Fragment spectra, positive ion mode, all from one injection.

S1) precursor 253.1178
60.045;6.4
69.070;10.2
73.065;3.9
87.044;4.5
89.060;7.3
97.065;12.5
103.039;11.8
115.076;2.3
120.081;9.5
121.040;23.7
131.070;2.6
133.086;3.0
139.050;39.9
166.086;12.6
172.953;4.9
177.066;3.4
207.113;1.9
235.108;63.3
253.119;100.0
Peaks explained: 235.108 C12H15N2O3+, 166.086 C9H12NO2+, 139.050 C6H7N2O2+, 121.040 C6H5N2O+. Ion C12H17N2O4+, likely [M+H]+ of C12H16N2O4; structure open. (p = 0.88). Eluted at 43 s.

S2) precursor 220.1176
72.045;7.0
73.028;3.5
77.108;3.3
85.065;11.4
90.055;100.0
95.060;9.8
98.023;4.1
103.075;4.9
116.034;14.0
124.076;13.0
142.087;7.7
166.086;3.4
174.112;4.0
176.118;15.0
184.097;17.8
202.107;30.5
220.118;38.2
Fragments: 202.107 C9H16NO4+, 184.097 C9H14NO3+, 116.034 C4H6NO3+, 90.055 C3H8NO2+. [M+H]+ of pantothenic acid (C9H17NO5); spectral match. CC(C)(CO)C(O)C(=O)NCCC(=O)O Isomers are not excluded. Compound class: Organic oxygen compounds / Organooxygen compounds. Eluted at 44 s.

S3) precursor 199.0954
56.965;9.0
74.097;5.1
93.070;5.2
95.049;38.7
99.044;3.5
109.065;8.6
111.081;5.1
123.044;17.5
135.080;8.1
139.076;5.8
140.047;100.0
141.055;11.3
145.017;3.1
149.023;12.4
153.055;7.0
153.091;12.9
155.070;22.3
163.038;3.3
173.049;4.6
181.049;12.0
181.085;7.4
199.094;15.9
Fragment formulas: 155.070 C8H11O3+, 95.049 C6H7O+. Ion C10H15O4+; neutral C10H14O4, RDBE 4; structure open. Eluted at 47 s.

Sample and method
Source: Homo sapiens
Instrument: Q Exactive
Preparation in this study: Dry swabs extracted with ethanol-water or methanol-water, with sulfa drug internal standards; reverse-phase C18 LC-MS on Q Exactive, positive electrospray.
Treatment: bacteriophage therapy with antibiotics
Material: skin swab
Method: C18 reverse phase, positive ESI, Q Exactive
Clinical group: Staphylococcus aureus device infection
Extract: ethanol-water (1:1)
Time: day 11
Dataset: Bacteriophage
Tags: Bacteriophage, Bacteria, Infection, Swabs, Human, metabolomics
